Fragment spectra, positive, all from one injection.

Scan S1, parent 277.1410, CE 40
277.1414: 1.00 C14H22NaO4+ precursor
259.1304: 0.13 C14H20NaO3+ (loss of H2O)
84.9603: 0.09
81.0704: 0.08 C6H9+ (loss of C8H13NaO4)
215.1980: 0.08
93.0703: 0.07 C7H9+ (loss of C7H13NaO4)
95.0860: 0.06 C7H11+ (loss of C7H11NaO4)
121.1014: 0.06 C9H13+ (loss of C5H9NaO4)
215.2246: 0.06
107.0860: 0.05 C8H11+ (loss of C6H11NaO4)
ID: Ion C14H22NaO4+, likely [M+Na]+ of C14H22O4; structure open. Confidence 0.93. RT = 6.2 min

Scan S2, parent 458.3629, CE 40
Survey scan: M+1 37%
458.3646: 1.00 C29H48NO3+ precursor
440.3539: 0.31 C29H46NO2+ (loss of H2O)
258.1849: 0.08 C17H24NO+
81.0704: 0.04 C6H9+
95.0861: 0.04 C7H11+
64.9782: 0.03
58.9612: 0.03
398.3066: 0.02 C26H40NO2+ (loss of C3H8O)
441.3572: 0.02
50.9275: 0.02
ID: The ion is C29H48NO3+. Confidence 0.97. RT = 6.3 min

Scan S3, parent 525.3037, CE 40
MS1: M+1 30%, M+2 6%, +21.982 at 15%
525.3037: 1.00 C26H46NaO9+ precursor
363.2507: 0.11 C20H36NaO4+ (loss of C6H10O5)
345.2402: 0.05 C20H34NaO3+ (loss of C6H12O6)
111.0807: 0.05 C7H11O+
463.3029: 0.03 C25H44NaO6+ (loss of CH2O3)
185.0421: 0.03 C6H10NaO5+
507.2944: 0.03 C26H44NaO8+ (loss of H2O)
64.9781: 0.02
203.0531: 0.01 C6H12NaO6+
381.2593: 0.01
ID: Ion C26H46NaO9+, likely [M+Na]+ of C26H46O9; structure open. Confidence 0.98. RT = 6.2 min

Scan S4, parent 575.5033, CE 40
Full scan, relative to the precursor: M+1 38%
575.5029: 1.00 C37H67O4+ precursor
67.0549: 0.34 C5H7+
81.0705: 0.32 C6H9+
95.0860: 0.30 C7H11+
57.0707: 0.20 C4H9+
71.0862: 0.14 C5H11+
109.1014: 0.12 C8H13+
93.0704: 0.10 C7H9+
55.0550: 0.10 C4H7+
69.0706: 0.09 C5H9+
ID: Ion C37H67O4+, likely [M+H-H2O]+ of C37H68O5; structure open. Class: Glycerolipids. Confidence 0.94. RT = 6.6 min

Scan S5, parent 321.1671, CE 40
321.1666: 1.00 C16H26NaO5+ precursor
95.0496: 0.28 C6H7O+
303.2316: 0.14
95.0859: 0.13 C7H11+
109.0652: 0.13 C7H9O+
81.0704: 0.12 C6H9+
109.1016: 0.10 C8H13+
107.0860: 0.08 C8H11+
123.1170: 0.08 C9H15+ (loss of C7H11NaO5)
69.0706: 0.08 C5H9+
ID: Ion C16H26NaO5+, likely [M+Na]+ of C16H26O5; structure open. Confidence 0.94. RT = 6.2 min

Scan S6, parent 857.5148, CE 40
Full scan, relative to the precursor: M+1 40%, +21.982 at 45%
283.0190: 1.00 C6H13NaO9P+
857.5098: 0.12 C43H79NaO13P+ precursor
575.5057: 0.11 C37H67O4+
67.0548: 0.09 C5H7+
95.0860: 0.08 C7H11+
81.0705: 0.08 C6H9+
597.4876: 0.07
203.0538: 0.05 C6H12NaO6+
265.0089: 0.03
71.0864: 0.03
ID: Ion C43H79NaO13P+, likely [M+Na]+ of C43H79O13P; structure open. Class: Glycerophospholipids. Confidence 0.93. RT = 6.5 min

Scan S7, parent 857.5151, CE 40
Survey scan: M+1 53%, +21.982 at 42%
283.0191: 1.00 C6H13NaO9P+
857.5141: 0.16 C43H79NaO13P+ precursor
300.9604: 0.14
575.5009: 0.12 C35H68NaO4+
95.0860: 0.11 C7H11+
81.0705: 0.10 C6H9+
67.0548: 0.09 C5H7+
597.4893: 0.08
203.0527: 0.06 C6H12NaO6+
283.0545: 0.05
ID: Ion C43H79NaO13P+, likely [M+Na]+ of C43H79O13P; structure open. Class: Glycerophospholipids. Confidence 0.91. RT = 6.1 min

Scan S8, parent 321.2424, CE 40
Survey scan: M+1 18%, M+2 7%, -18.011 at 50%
321.2421: 1.00 C20H33O3+ precursor
95.0495: 0.55 C6H7O+
81.0704: 0.34 C6H9+
95.0858: 0.34 C7H11+
303.2324: 0.34 C20H31O2+ (loss of H2O)
109.0650: 0.34 C7H9O+
69.0704: 0.24 C5H9+
109.1012: 0.22 C8H13+
93.0703: 0.20 C7H9+
107.0856: 0.19 C8H11+
ID: The ion is C20H33O3+. Confidence 1.00. RT = 6.3 min

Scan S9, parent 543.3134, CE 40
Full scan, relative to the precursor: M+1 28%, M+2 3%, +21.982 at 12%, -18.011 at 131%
543.3130: 1.00 C26H48NaO10+ precursor
381.2629: 0.07 C20H38NaO5+ (loss of C6H10O5)
363.2518: 0.05 C20H36NaO4+ (loss of C6H12O6)
525.3022: 0.04
481.3127: 0.04 C25H46NaO7+ (loss of CH2O3)
64.9781: 0.03
203.0525: 0.02 C6H12NaO6+
185.0421: 0.02 C6H10NaO5+
300.9568: 0.01
399.2704: 0.01
ID: Ion C26H48NaO10+, likely [M+Na]+ of C26H48O10; structure open. Confidence 0.94. RT = 6.2 min

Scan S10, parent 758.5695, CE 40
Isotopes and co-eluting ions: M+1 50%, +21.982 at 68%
184.0733: 1.00 C5H15NO4P+
86.0969: 0.22 C5H12N+
124.9999: 0.16 C2H6O4P+
60.0815: 0.04
215.2410: 0.04
758.5708: 0.03 C42H81NO8P+ precursor
98.9847: 0.02
ID: phosphatidylcholine; PC 34:2; C42H80NO8P; [M+H]+. Sum composition; the individual chains are not resolved. RT = 6.5 min

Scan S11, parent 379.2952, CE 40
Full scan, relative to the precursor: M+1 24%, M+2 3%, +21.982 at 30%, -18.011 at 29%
361.2848: 1.00 C22H37N2O2+ (loss of H2O)
379.2959: 0.66 C22H39N2O3+ precursor
72.0814: 0.36 C4H10N+
344.2582: 0.21 C22H34NO2+ (loss of H2O + NH3)
81.0705: 0.17 C6H9+
67.0549: 0.16 C5H7+
147.0806: 0.11 C10H11O+
362.2896: 0.10
175.0754: 0.07 C11H11O2+
245.1898: 0.07 C17H25O+ (loss of C5H14N2O2)
ID: Ion C22H39N2O3+, likely [M+H]+ of C22H38N2O3; structure open. Confidence 0.73. RT = 6.4 min

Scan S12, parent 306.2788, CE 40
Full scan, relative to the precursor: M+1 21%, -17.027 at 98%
306.2795: 1.00 C20H36NO+ precursor
98.0605: 0.09 C5H8NO+
81.0704: 0.08 C6H9+
69.0706: 0.07 C5H9+
95.0860: 0.06 C7H11+
67.0549: 0.06 C5H7+
55.0550: 0.06 C4H7+
279.0903: 0.04
93.0702: 0.03 C7H9+
109.1014: 0.03 C8H13+ (loss of C12H23NO)
ID: The ion is C20H36NO+. Confidence 0.99. RT = 6.5 min.
Candidates for C20H35NO [M+H]+, with the chance of each: 2-[(8Z,11Z)-heptadeca-8,11-dienyl]-4,5-dihydro-1,3-oxazole, CCCCCC=CCC=CCCCCCCCC1=NCCO1, p=0.30 | not listed, p=0.70

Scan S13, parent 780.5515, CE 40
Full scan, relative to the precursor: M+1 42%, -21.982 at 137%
146.9816: 1.00 C2H5NaO4P+
86.0970: 0.72 C5H12N+
216.0232: 0.65
780.5526: 0.60 C42H80NNaO8P+ precursor
721.4753: 0.50
597.4836: 0.49
184.0738: 0.32
95.0858: 0.23 C7H11+
81.0705: 0.18 C6H9+
67.0549: 0.16 C5H7+
ID: Ion C42H80NNaO8P+, likely [M+Na]+ of C42H80NO8P; structure open. Class: Glycerophospholipids. Confidence 0.94. RT = 6.3 min

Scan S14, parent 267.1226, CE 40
121.0650: 1.00 C8H9O+ (loss of C6H10O4)
69.0342: 0.42 C4H5O+ (loss of C10H14O4)
93.0703: 0.37 C7H9+ (loss of C7H10O5)
215.7953: 0.23
57.0343: 0.20 C3H5O+
85.0288: 0.19 C4H5O2+ (loss of C10H14O3)
83.0497: 0.18 C5H7O+ (loss of C9H12O4)
91.0394: 0.16 C3H7O3+ (loss of C11H12O2)
147.0653: 0.15 C6H11O4+ (loss of C8H8O)
61.0291: 0.14 C2H5O2+
ID: The ion is C14H19O5+. Confidence 1.00. RT = 6.5 min.
Candidates for C14H20O6 [M+H-H2O]+, with the chance of each: Cc1ccc(C2OC(CO)C(O)C(C(O)CO)O2)cc1, p=0.06 | Cc1ccc(C2OCC(O)C(C(O)C(O)CO)O2)cc1, p=0.06 | not listed, p=0.88

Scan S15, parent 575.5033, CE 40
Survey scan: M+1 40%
575.5028: 1.00 C37H67O4+ precursor
81.0704: 0.39 C6H9+
95.0859: 0.37 C7H11+
67.0548: 0.35 C5H7+
57.0706: 0.22 C4H9+
109.1016: 0.15 C8H13+
71.0862: 0.14 C5H11+
64.9781: 0.11
83.0863: 0.10 C6H11+
55.0549: 0.10 C4H7+
ID: Ion C37H67O4+, likely [M+H-H2O]+ of C37H68O5; structure open. Class: Glycerolipids. Confidence 0.93. RT = 6.3 min

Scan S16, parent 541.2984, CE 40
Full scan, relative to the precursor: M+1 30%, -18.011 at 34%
541.2987: 1.00 C26H46NaO10+ precursor
361.2350: 0.05 C20H34NaO4+ (loss of C6H12O6)
379.2463: 0.05 C20H36NaO5+ (loss of C6H10O5)
479.2969: 0.04
215.9679: 0.04
64.9781: 0.03
523.2884: 0.03 C26H44NaO9+ (loss of H2O)
203.0534: 0.02 C6H12NaO6+
185.0421: 0.02 C6H10NaO5+
58.9611: 0.01
ID: Ion C26H46NaO10+, likely [M+Na]+ of C26H46O10; structure open. Confidence 0.97. RT = 6.1 min

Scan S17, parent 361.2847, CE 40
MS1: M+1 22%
361.2844: 1.00 C22H37N2O2+ precursor
72.0814: 0.28 C4H10N+
344.2582: 0.26 C22H34NO2+ (loss of NH3)
67.0549: 0.15 C5H7+
81.0705: 0.13 C6H9+
147.0804: 0.12 C10H11O+
290.2116: 0.08 C18H28NO2+ (loss of C4H9N)
175.0756: 0.06 C11H11O2+ (loss of C11H26N2)
245.1903: 0.06 C17H25O+ (loss of C5H12N2O)
273.1850: 0.06 C18H25O2+ (loss of C4H12N2)
ID: The ion is C22H37N2O2+. Confidence 0.99. RT = 6.4 min

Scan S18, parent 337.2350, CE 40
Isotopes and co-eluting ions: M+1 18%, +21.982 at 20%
337.2367: 1.00 C18H34NaO4+ precursor
319.2245: 0.16 C18H32NaO3+ (loss of H2O)
215.9400: 0.05
305.2090: 0.03 C17H30NaO3+ (loss of CH4O)
81.0704: 0.03 C6H9+
95.0861: 0.03 C7H11+
69.0708: 0.03 C5H9+
209.1910: 0.02 C14H25O+ (loss of C4H9NaO3)
67.0549: 0.02 C5H7+
64.9780: 0.02
ID: Ion C18H34NaO4+, likely [M+Na]+ of C18H34O4; structure open. Confidence 0.94. RT = 6.6 min

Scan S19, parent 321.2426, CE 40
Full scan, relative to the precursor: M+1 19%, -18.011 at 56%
321.2420: 1.00 C20H33O3+ precursor
303.2320: 0.37 C20H31O2+ (loss of H2O)
81.0705: 0.37 C6H9+
95.0861: 0.35 C7H11+
109.1016: 0.33 C8H13+
107.0859: 0.31 C8H11+
95.0497: 0.27 C6H7O+
109.0653: 0.25 C7H9O+
123.1171: 0.24 C9H15+ (loss of C11H18O3)
93.0703: 0.22 C7H9+
ID: The ion is C20H33O3+. Confidence 1.00. RT = 6.1 min

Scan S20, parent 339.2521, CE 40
339.2530: 1.00 C20H35O4+ precursor
105.0702: 0.45 C8H9+
81.0705: 0.45 C6H9+
217.9134: 0.37
109.0653: 0.36 C7H9O+
95.0863: 0.35 C7H11+
279.0887: 0.35
123.1170: 0.32 C9H15+
311.0957: 0.32
95.0497: 0.32 C6H7O+
ID: The ion is C20H35O4+. Confidence 0.99. RT = 6.4 min

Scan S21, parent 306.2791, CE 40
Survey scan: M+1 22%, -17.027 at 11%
306.2791: 1.00 C20H36NO+ precursor
98.0605: 0.09 C5H8NO+
81.0705: 0.06 C6H9+
67.0549: 0.05 C5H7+
69.0706: 0.04 C5H9+
55.0550: 0.04 C4H7+
95.0859: 0.04 C7H11+
216.9012: 0.03
109.1016: 0.02 C8H13+ (loss of C12H23NO)
83.0862: 0.02 C6H11+
ID: Ion C20H36NO+, likely [M+H]+ of C20H35NO; structure open. Confidence 0.72. RT = 6.6 min.
Candidates for C20H35NO [M+H]+, with the chance of each: 2-[(8Z,11Z)-heptadeca-8,11-dienyl]-4,5-dihydro-1,3-oxazole, CCCCCC=CCC=CCCCCCCCC1=NCCO1, p=0.30 | not listed, p=0.70

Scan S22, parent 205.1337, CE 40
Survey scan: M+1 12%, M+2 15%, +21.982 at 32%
205.1337: 1.00 C12H17N2O+ precursor
58.0659: 0.24 C3H8N+ (loss of C9H9NO)
146.0600: 0.02 C9H8NO+ (loss of C3H9N)
188.0709: 0.01
90.9771: 0.01
117.0704: 0.01
187.1120: 0.01
177.9569: 0.01
191.9719: 0.01
108.0810: 0.01
ID: Ion C12H17N2O+, likely [M+H]+ of C12H16N2O; structure open. Confidence 0.92. RT = 6.5 min.
Candidates for C12H16N2O [M+H]+, with the chance of each: N-Methylcytisine, CN1CC2CC(C1)c1cccc(=O)n1C2, p=0.49 | not listed, p=0.51

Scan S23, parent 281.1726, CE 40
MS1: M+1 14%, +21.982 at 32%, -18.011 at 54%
281.1715: 1.00 C14H26NaO4+ precursor
249.1460: 0.08 C13H22NaO3+ (loss of CH4O)
263.1637: 0.02 C14H24NaO3+ (loss of H2O)
95.0857: 0.02 C7H11+ (loss of C7H15NaO4)
267.0898: 0.02
69.0702: 0.02 C5H9+
81.0700: 0.02 C6H9+
55.0548: 0.02 C4H7+
98.9752: 0.02
272.1440: 0.01
ID: Ion C14H26NaO4+, likely [M+Na]+ of C14H26O4; structure open. Confidence 0.94. RT = 6.2 min.
Candidates for C14H26O4 [M+Na]+, with the chance of each: Tetradecanedioic acid, O=C(O)CCCCCCCCCCCCC(=O)O, p=0.08 | not listed, p=0.92

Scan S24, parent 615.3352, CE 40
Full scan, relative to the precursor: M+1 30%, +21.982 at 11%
615.3344: 1.00 C29H52NaO12+ precursor
571.3453: 0.19 C28H52NaO10+ (loss of CO2)
289.0533: 0.13 C9H14NaO9+
245.0632: 0.07 C8H14NaO7+
367.2817: 0.06 C20H40NaO4+
529.3350: 0.05 C26H50NaO9+ (loss of C3H2O3)
349.2709: 0.05 C20H38NaO3+
597.3243: 0.04 C29H50NaO11+ (loss of H2O)
300.9539: 0.03
81.0701: 0.02 C6H9+
ID: Ion C29H52NaO12+, likely [M+Na]+ of C29H52O12; structure open. Confidence 0.90. RT = 6.2 min

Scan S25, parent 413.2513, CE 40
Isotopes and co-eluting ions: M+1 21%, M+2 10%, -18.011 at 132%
413.2500: 1.00 C20H38NaO7+ precursor
395.2405: 0.10 C20H36NaO6+ (loss of H2O)
381.2617: 0.03
353.2290: 0.01
396.2424: 0.01
325.1988: 0.01 C16H30NaO5+ (loss of C4H8O2)
ID: Ion C20H38NaO7+, likely [M+Na]+ of C20H38O7; structure open. Confidence 0.97. RT = 6.0 min

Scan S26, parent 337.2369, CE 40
337.2362: 1.00 C20H33O4+ precursor
81.0705: 0.36 C6H9+
95.0860: 0.32 C7H11+
109.0652: 0.25 C7H9O+
69.0705: 0.23 C5H9+
319.2270: 0.22
107.0857: 0.20 C8H11+
121.1013: 0.19 C9H13+
109.1013: 0.17 C8H13+
300.9507: 0.16
ID: C20H32O4, [M+H]+: 14-hydroxy-14-(hydroxymethyl)-5,9-dimethyltetracyclo[11.2.1.0,.0,]hexadecane-5-carboxylic acid or an isomer (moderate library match). CC1(C(=O)O)CCCC2(C)C3CCC4CC3(CCC12)CC4(O)CO. (Lipids and lipid-like molecules > Prenol lipids). RT = 6.3 min

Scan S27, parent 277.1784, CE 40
277.1791: 1.00 C17H25O3+ precursor
235.1694: 0.47 C15H23O2+ (loss of C2H2O)
57.0707: 0.17 C4H9+
179.1064: 0.12 C11H15O2+ (loss of C6H10O)
245.1516: 0.12
93.0704: 0.08 C7H9+ (loss of C10H16O3)
107.0856: 0.06 C8H11+ (loss of C9H14O3)
79.0548: 0.06 C6H7+ (loss of C11H18O3)
135.1167: 0.06 C10H15+ (loss of C7H10O3)
67.0549: 0.06 C5H7+
ID: The ion is C17H25O3+. Confidence 1.00. RT = 6.6 min

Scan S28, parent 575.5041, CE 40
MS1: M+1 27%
575.5034: 1.00 C37H67O4+ precursor
81.0704: 0.36 C6H9+
95.0860: 0.34 C7H11+
67.0549: 0.28 C5H7+
57.0707: 0.21 C4H9+
64.9781: 0.19
71.0864: 0.14 C5H11+
109.1016: 0.13 C8H13+
69.0706: 0.11 C5H9+
93.0704: 0.10 C7H9+
ID: Ion C37H67O4+, likely [M+H-H2O]+ of C37H68O5; structure open. Class: Glycerolipids. Confidence 0.92. RT = 6.1 min

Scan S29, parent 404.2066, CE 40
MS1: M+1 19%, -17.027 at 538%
105.0702: 1.00 C8H9+
121.0650: 0.46 C8H9O+
93.0704: 0.14 C7H9+
69.0342: 0.13 C4H5O+
267.1229: 0.08 C14H19O5+ (loss of C8H11NO)
147.0651: 0.07 C6H11O4+
387.1795: 0.07 C22H27O6+ (loss of NH3)
83.0497: 0.05 C5H7O+
129.0543: 0.04 C6H9O3+
111.0440: 0.04
ID: Ion C22H30NO6+, likely [M+NH4]+ of C22H26O6; structure open. Confidence 0.96. RT = 6.5 min.
Candidates for C22H26O6 [M+NH4]+, with the chance of each: Cc1ccc(C2OC3COC(c4ccc(C)cc4)OC3C(C(O)CO)O2)cc1, p=0.47 | Cc1ccc(C2OCC(C(O)C(O)C3COC(c4ccc(C)cc4)O3)O2)cc1, p=0.09 | Cc1ccccc1C1OC2COC(c3ccccc3C)OC2C(C(O)CO)O1, p=0.04 | Cc1ccc(C2OCC(C3OC(c4ccc(C)cc4)OC3C(O)CO)O2)cc1, p=0.03 | not listed, p=0.37

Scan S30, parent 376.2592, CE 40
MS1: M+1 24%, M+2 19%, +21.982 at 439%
376.2596: 1.00 C21H34N3O3+ precursor
57.0706: 0.24 C4H9+
302.1862: 0.14 C17H24N3O2+ (loss of C4H10O)
209.1286: 0.09 C11H17N2O2+ (loss of C10H17NO)
292.2021: 0.08 C16H26N3O2+ (loss of C5H8O)
293.1850: 0.08
275.1752: 0.06 C16H23N2O2+ (loss of C5H11NO)
218.1292: 0.04 C12H16N3O+ (loss of C9H18O2)
126.0553: 0.03 C6H8NO2+
125.0713: 0.03 C6H9N2O+
ID: The ion is C21H34N3O3+. Class: Benzene and substituted derivatives. Confidence 0.97. RT = 6.5 min

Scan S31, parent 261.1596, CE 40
261.1617: 1.00 C15H21N2O2+ precursor
98.0969: 0.55 C6H12N+ (loss of C9H9NO2)
114.0915: 0.07 C6H12NO+ (loss of C9H9NO)
214.9807: 0.05
214.9540: 0.04
62.9825: 0.02
95.0860: 0.02
81.0706: 0.02
107.0857: 0.02
84.0814: 0.02
ID: Ion C15H21N2O2+, likely [M+H]+ of C15H20N2O2; structure open. Confidence 0.92. RT = 6.1 min

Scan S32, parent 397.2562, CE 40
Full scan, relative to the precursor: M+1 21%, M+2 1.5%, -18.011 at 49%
397.2558: 1.00 C20H38NaO6+ precursor
379.2463: 0.04 C20H36NaO5+ (loss of H2O)
353.2660: 0.03 C19H38NaO4+ (loss of CO2)
337.2349: 0.01 C18H34NaO4+ (loss of C2H4O2)
300.9623: 0.01
239.1262: 0.01 C11H20NaO4+ (loss of C9H18O2)
ID: Ion C20H38NaO6+, likely [M+Na]+ of C20H38O6; structure open. Confidence 0.95. RT = 6.2 min

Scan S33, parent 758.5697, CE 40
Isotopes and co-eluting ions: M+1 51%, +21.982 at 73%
184.0735: 1.00 C5H15NO4P+
86.0969: 0.21 C5H12N+
124.9999: 0.19 C2H6O4P+
214.9121: 0.05
758.5668: 0.04 C42H81NO8P+ precursor
60.0815: 0.04
214.9390: 0.03
98.9843: 0.02
71.0735: 0.02
ID: phosphatidylcholine; PC 34:2; C42H80NO8P; [M+H]+. RT = 6.3 min

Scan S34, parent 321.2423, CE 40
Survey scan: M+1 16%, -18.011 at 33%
321.2423: 1.00 C20H33O3+ precursor
107.0859: 0.58 C8H11+
135.0804: 0.52 C9H11O+ (loss of C11H22O2)
153.0909: 0.44 C9H13O2+ (loss of C11H20O)
137.0960: 0.43 C9H13O+ (loss of C11H20O2)
109.1016: 0.40 C8H13+
303.2314: 0.39 C20H31O2+ (loss of H2O)
69.0705: 0.37 C5H9+
81.0704: 0.37 C6H9+
95.0860: 0.29 C7H11+
ID: The ion is C20H33O3+. Confidence 1.00. RT = 6.4 min

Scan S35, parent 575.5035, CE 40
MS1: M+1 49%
575.5030: 1.00 C37H67O4+ precursor
81.0705: 0.36 C6H9+
95.0859: 0.33 C7H11+
67.0549: 0.31 C5H7+
57.0707: 0.22 C4H9+
71.0861: 0.15 C5H11+
216.9495: 0.12
109.1015: 0.11 C8H13+
69.0704: 0.09 C5H9+
93.0705: 0.09 C7H9+
ID: Ion C37H67O4+, likely [M+H-H2O]+ of C37H68O5; structure open. Class: Glycerolipids. Confidence 0.93. RT = 6.4 min

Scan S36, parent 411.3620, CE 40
411.3613: 1.00 C29H47O+ precursor
109.0651: 0.83 C7H9O+
97.0652: 0.71 C6H9O+
69.0706: 0.14 C5H9+
379.2456: 0.13
81.0705: 0.11 C6H9+
95.0860: 0.11 C7H11+
123.0807: 0.10 C8H11O+
109.1015: 0.08 C8H13+
55.0550: 0.08 C4H7+
ID: Ion C29H47O+, likely [M+H]+ of C29H46O; structure open. Class: Steroids and steroid derivatives. Confidence 0.97. RT = 6.6 min.
Candidates for C29H46O [M+H]+, with the chance of each: Stigmasta-4,22-dien-3-one, CCC(C=CC(C)C1CCC2C3CCC4=CC(=O)CCC4(C)C3CCC12C)C(C)C, p=0.21 | C=C(CCC(C)C1CCC2C3CCC4=CC(=O)CCC4(C)C3CCC12C)C(C)CC, p=0.03 | not listed, p=0.76

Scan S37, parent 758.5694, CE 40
184.0736: 1.00 C5H15NO4P+
86.0969: 0.20 C5H12N+
213.9779: 0.19
125.0000: 0.18 C2H6O4P+
185.0416: 0.05
300.9684: 0.05
289.0533: 0.04
245.0632: 0.04
111.0806: 0.03
60.0814: 0.03
ID: Lipid PC 34:2 (C42H80NO8P, [M+H]+); chains and positions are not fixed. Confidence 0.96. RT = 6.1 min

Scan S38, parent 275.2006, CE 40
275.2004: 1.00 C18H27O2+ precursor
105.0703: 0.29 C8H9+ (loss of C10H18O2)
133.1013: 0.21 C10H13+ (loss of C8H14O2)
119.0859: 0.20 C9H11+ (loss of C9H16O2)
147.1169: 0.18 C11H15+ (loss of C7H12O2)
91.0548: 0.18 C7H7+ (loss of C11H20O2)
159.1170: 0.11 C12H15+ (loss of C6H12O2)
216.0885: 0.10
145.1016: 0.09 C11H13+ (loss of C7H14O2)
81.0705: 0.09 C6H9+ (loss of C12H18O2)
ID: The ion is C18H27O2+. Class: Fatty Acyls. Confidence 1.00. RT = 6.5 min

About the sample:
Organism: Triticum aestivum
Instrument: Thermo Q Exactive HF-X Orbitrap
Method: positive polarity, C18
Strain: Zhengmai 7698
Material: grain
Extract: 80% methanol
Sample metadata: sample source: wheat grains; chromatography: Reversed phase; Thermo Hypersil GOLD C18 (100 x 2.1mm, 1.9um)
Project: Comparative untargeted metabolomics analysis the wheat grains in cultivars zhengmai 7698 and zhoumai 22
